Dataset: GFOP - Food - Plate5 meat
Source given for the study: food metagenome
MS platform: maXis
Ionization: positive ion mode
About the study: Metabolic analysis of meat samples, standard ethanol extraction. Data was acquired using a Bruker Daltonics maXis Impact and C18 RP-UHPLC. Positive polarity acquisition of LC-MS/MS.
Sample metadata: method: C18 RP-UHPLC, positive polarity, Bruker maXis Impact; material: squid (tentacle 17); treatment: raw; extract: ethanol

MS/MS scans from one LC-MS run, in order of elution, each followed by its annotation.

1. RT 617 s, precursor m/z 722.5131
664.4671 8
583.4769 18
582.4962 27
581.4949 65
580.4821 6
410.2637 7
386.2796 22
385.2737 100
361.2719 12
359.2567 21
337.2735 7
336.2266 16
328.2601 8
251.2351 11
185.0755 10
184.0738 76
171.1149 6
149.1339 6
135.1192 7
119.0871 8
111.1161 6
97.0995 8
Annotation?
The ion is C41H73NO7P+. Class: Glycerophospholipids. (p = 0.99).
Assigned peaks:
  m/z 111.1161 C8H15+
  m/z 184.0738 C5H15NO4P+
  m/z 337.2735 C21H37O3+
  m/z 359.2567 C23H35O3+
  m/z 385.2737 C25H37O3+
  m/z 581.4949 C39H65O3+
  m/z 664.4671 C38H67NO6P+ loss of C3H6O

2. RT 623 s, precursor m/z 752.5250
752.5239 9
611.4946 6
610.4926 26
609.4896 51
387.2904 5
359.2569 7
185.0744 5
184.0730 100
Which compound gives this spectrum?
[M+H]+ of PC 34:5, C42H74NO8P (rule-based lipid annotation).
Assigned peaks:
  m/z 184.0730 C5H15NO4P+
  m/z 359.2569 C23H35O3+
  m/z 387.2904 C25H39O3+
  m/z 609.4896 C40H65O4+
  m/z 752.5239 C42H75NO8P+ precursor

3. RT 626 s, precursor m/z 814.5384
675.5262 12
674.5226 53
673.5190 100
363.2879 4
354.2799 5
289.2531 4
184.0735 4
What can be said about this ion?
Lipid: PE 42:9 (C47H76NO8P, [M+H]+). Sum composition; the individual chains are not resolved.
Assigned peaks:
  m/z 289.2531 C20H33O+
  m/z 354.2799 C24H36NO+
  m/z 363.2879 C23H39O3+
  m/z 673.5190 C45H69O4+

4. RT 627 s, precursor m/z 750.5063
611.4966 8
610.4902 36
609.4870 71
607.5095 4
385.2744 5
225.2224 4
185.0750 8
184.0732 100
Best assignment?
The ion is C42H73NO8P+. Class: Glycerophospholipids. (p = 0.99).
Assigned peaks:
  m/z 184.0732 C5H15NO4P+
  m/z 385.2744 C25H37O3+
  m/z 607.5095 C41H67O3+
  m/z 609.4870 C40H65O4+

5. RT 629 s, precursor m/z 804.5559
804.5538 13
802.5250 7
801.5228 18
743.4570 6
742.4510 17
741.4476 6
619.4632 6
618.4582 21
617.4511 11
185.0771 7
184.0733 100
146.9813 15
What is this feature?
Likely formula C46H78NO8P ([M+H]+, ion C46H79NO8P+). (p = 1.00).
Assigned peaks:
  m/z 184.0733 C5H15NO4P+
  m/z 804.5538 C46H79NO8P+ precursor

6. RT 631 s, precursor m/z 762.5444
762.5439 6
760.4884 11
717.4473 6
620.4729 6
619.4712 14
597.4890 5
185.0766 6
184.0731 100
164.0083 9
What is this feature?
Lipid: PC O-36:7 (C44H76NO7P, [M+H]+).
Assigned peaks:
  m/z 184.0731 C5H15NO4P+
  m/z 597.4890 C39H65O4+
  m/z 762.5439 C44H77NO7P+ precursor

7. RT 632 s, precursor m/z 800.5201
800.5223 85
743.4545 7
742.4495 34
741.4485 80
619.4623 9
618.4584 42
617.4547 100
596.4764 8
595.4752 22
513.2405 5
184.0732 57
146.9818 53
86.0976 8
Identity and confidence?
Likely formula C44H76NO8P ([M+Na]+, ion C44H76NNaO8P+). Class: Glycerophospholipids. (p = 0.96).
Assigned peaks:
  m/z 146.9818 C2H5NaO4P+
  m/z 741.4485 C41H67NaO8P+ loss of C3H9N
  m/z 800.5223 C44H76NNaO8P+ precursor

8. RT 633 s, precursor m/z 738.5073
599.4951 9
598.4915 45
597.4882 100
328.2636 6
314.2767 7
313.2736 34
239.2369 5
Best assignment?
Fragments are those of a phosphatidylethanolamine. Mass fits PE 36:5, C41H72NO8P, as [M+H]+.
Assigned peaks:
  m/z 239.2369 C16H31O+
  m/z 313.2736 C19H37O3+
  m/z 328.2636 C22H34NO+
  m/z 597.4882 C39H65O4+

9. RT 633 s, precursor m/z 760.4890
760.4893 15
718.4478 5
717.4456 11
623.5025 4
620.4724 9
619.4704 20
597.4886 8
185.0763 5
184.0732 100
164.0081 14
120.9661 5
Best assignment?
The ion is C41H72NNaO8P+. Class: Glycerophospholipids. (p = 0.98).
Assigned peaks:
  m/z 164.0081 C2H8NNaO4P+
  m/z 597.4886 C39H65O4+
  m/z 623.5025 C39H68NaO4+
  m/z 717.4456 C39H67NaO8P+ loss of C2H5N
  m/z 760.4893 C41H72NNaO8P+ precursor

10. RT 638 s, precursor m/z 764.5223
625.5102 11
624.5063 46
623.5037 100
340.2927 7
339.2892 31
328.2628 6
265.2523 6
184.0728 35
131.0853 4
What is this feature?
The ion is C43H75NO8P+. Class: Glycerophospholipids. (p = 0.99).
Assigned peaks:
  m/z 131.0853 C10H11+
  m/z 184.0728 C5H15NO4P+
  m/z 265.2523 C18H33O+
  m/z 328.2628 C22H34NO+
  m/z 339.2892 C21H39O3+
  m/z 623.5037 C41H67O4+

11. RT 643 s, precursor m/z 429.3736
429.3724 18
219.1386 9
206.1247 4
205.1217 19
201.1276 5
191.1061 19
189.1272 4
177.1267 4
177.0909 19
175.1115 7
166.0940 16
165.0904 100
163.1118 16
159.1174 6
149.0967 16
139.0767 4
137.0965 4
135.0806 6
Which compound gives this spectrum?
The ion is C29H49O2+. Class: Prenol lipids. (p = 0.99).
Assigned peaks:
  m/z 135.0806 C9H11O+
  m/z 137.0965 C9H13O+
  m/z 149.0967 C10H13O+
  m/z 159.1174 C12H15+
  m/z 163.1118 C11H15O+
  m/z 165.0904 C10H13O2+
  m/z 175.1115 C12H15O+
  m/z 177.0909 C11H13O2+
  m/z 177.1267 C12H17O+
  m/z 189.1272 C13H17O+
  m/z 191.1061 C12H15O2+
  m/z 201.1276 C14H17O+
  m/z 205.1217 C13H17O2+
  m/z 219.1386 C14H19O2+
  m/z 429.3724 C29H49O2+ precursor

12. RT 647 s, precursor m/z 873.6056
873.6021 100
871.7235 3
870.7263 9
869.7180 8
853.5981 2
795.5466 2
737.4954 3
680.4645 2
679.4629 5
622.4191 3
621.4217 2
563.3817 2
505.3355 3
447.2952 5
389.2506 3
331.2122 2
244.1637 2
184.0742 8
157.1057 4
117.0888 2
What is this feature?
No annotation.

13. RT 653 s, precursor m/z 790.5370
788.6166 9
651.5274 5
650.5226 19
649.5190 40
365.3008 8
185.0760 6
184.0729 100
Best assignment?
The ion is C45H77NO8P+. (p = 1.00).
Assigned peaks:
  m/z 184.0729 C5H15NO4P+
  m/z 649.5190 C43H69O4+

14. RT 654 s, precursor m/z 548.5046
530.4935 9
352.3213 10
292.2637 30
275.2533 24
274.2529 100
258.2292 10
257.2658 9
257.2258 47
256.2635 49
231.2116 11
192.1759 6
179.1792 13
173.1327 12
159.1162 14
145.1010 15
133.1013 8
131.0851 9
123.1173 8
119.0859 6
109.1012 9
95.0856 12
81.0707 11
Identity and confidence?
Likely formula C35H65NO3 ([M+H]+, ion C35H66NO3+). (p = 0.98).
Assigned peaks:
  m/z 81.0707 C6H9+
  m/z 95.0856 C7H11+
  m/z 109.1012 C8H13+
  m/z 119.0859 C9H11+
  m/z 123.1173 C9H15+
  m/z 131.0851 C10H11+
  m/z 133.1013 C10H13+
  m/z 145.1010 C11H13+
  m/z 159.1162 C12H15+
  m/z 173.1327 C13H17+
  m/z 179.1792 C13H23+
  m/z 231.2116 C17H27+
  m/z 256.2635 C16H34NO+
  m/z 257.2258 C19H29+
  m/z 274.2529 C19H32N+
  m/z 292.2637 C19H34NO+
  m/z 352.3213 C22H42NO2+
  m/z 530.4935 C35H64NO2+ loss of H2O

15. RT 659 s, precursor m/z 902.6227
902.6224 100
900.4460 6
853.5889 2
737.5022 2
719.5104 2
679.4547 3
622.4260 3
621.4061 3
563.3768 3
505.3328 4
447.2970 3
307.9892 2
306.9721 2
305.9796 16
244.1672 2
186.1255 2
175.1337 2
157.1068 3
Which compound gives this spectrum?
No annotation.

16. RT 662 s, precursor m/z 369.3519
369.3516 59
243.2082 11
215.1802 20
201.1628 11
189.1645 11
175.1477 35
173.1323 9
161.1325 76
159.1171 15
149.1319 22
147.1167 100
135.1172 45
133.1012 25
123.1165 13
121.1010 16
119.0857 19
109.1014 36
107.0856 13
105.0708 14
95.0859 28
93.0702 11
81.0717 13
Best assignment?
The ion is C27H45+. Class: Steroids and steroid derivatives. (p = 1.00).
Assigned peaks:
  m/z 93.0702 C7H9+
  m/z 95.0859 C7H11+
  m/z 105.0708 C8H9+
  m/z 107.0856 C8H11+
  m/z 109.1014 C8H13+
  m/z 119.0857 C9H11+
  m/z 121.1010 C9H13+
  m/z 123.1165 C9H15+
  m/z 133.1012 C10H13+
  m/z 135.1172 C10H15+
  m/z 147.1167 C11H15+
  m/z 149.1319 C11H17+
  m/z 159.1171 C12H15+
  m/z 161.1325 C12H17+
  m/z 173.1323 C13H17+
  m/z 175.1477 C13H19+
  m/z 189.1645 C14H21+
  m/z 201.1628 C15H21+
  m/z 215.1802 C16H23+
  m/z 369.3516 C27H45+ precursor

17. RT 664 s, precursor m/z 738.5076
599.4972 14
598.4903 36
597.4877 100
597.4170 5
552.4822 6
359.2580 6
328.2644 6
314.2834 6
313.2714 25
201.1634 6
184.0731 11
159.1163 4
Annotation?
The ion is C41H73NO8P+. Class: Glycerophospholipids. (p = 1.00).
Assigned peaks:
  m/z 159.1163 C12H15+
  m/z 184.0731 C5H15NO4P+
  m/z 201.1634 C15H21+
  m/z 314.2834 C22H36N+
  m/z 328.2644 C22H34NO+
  m/z 359.2580 C23H35O3+
  m/z 597.4877 C39H65O4+

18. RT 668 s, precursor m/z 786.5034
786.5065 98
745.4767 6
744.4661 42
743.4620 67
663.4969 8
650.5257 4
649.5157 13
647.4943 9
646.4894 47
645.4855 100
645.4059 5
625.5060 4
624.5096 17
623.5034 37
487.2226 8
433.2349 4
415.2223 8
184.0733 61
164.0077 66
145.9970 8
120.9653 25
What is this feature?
The ion is C43H74NNaO8P+. (p = 0.98).
Assigned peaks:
  m/z 145.9970 C2H6NNaO3P+
  m/z 164.0077 C2H8NNaO4P+
  m/z 415.2223 C19H37NaO6P+
  m/z 487.2226 C25H37NaO6P+
  m/z 645.4059 C41H58O4P+
  m/z 645.4855 C41H66NaO4+
  m/z 649.5157 C41H70NaO4+
  m/z 743.4620 C41H69NaO8P+ loss of C2H5N
  m/z 745.4767 C41H71NaO8P+ loss of C2H3N
  m/z 786.5065 C43H74NNaO8P+ precursor

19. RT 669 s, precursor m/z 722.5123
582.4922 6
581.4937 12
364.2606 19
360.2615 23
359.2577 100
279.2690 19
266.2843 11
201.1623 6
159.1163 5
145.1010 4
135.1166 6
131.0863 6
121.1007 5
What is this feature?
Likely formula C41H72NO7P ([M+H]+, ion C41H73NO7P+). Class: Glycerophospholipids. (p = 1.00).
Assigned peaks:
  m/z 121.1007 C9H13+
  m/z 131.0863 C10H11+
  m/z 135.1166 C10H15+
  m/z 145.1010 C11H13+
  m/z 159.1163 C12H15+
  m/z 266.2843 C18H36N+
  m/z 279.2690 C19H35O+
  m/z 359.2577 C23H35O3+
  m/z 364.2606 C18H39NO4P+
  m/z 581.4937 C39H65O3+

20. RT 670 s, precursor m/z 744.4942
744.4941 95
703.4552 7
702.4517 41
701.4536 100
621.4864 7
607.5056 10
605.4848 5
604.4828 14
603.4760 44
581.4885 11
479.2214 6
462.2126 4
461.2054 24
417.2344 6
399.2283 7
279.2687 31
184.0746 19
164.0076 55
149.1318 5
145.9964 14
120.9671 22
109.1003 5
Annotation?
The ion is C41H72NNaO7P+. Class: Glycerophospholipids. (p = 0.96).
Assigned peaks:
  m/z 109.1003 C8H13+
  m/z 149.1318 C11H17+
  m/z 164.0076 C2H8NNaO4P+
  m/z 279.2687 C19H35O+
  m/z 461.2054 C23H35NaO6P+
  m/z 479.2214 C25H36O7P+
  m/z 607.5056 C39H68NaO3+
  m/z 701.4536 C39H67NaO7P+ loss of C2H5N
  m/z 744.4941 C41H72NNaO7P+ precursor

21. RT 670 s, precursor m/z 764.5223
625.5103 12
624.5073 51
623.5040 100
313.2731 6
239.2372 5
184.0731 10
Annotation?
The ion is C43H75NO8P+. Class: Glycerophospholipids. (p = 0.99).
Assigned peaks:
  m/z 184.0731 C5H15NO4P+
  m/z 239.2372 C16H31O+
  m/z 313.2731 C19H37O3+
  m/z 623.5040 C41H67O4+

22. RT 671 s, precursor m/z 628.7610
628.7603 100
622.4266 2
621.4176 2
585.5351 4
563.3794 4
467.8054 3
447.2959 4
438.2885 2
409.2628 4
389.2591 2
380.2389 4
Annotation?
Unassigned.

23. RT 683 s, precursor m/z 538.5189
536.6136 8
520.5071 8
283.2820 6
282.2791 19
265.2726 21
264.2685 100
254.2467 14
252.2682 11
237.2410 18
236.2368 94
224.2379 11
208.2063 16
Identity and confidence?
Level 3: Cer 34:1;O2 | C34H67NO3 | [M+H]+.
Assigned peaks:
  m/z 208.2063 C14H26N+
  m/z 224.2379 C15H30N+
  m/z 236.2368 C16H30N+
  m/z 252.2682 C17H34N+
  m/z 254.2467 C16H32NO+
  m/z 264.2685 C18H34N+
  m/z 282.2791 C18H36NO+
  m/z 520.5071 C34H66NO2+ loss of H2O

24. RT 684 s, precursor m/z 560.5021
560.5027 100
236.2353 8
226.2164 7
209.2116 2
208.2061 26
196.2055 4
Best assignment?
[M+Na]+ of Cer 34:1;O2, C34H67NO3. Another ion of the same compound would help confirm this. (p = 0.90).
Assigned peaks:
  m/z 196.2055 C13H26N+
  m/z 208.2061 C14H26N+
  m/z 226.2164 C14H28NO+
  m/z 236.2353 C14H31NNa+
  m/z 560.5027 C34H67NNaO3+ precursor

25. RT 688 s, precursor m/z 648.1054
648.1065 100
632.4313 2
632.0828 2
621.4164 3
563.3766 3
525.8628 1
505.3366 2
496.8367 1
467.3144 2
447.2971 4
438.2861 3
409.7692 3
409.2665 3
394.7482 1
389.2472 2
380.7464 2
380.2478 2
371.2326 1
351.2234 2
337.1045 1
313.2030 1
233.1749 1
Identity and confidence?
No confident match or formula.
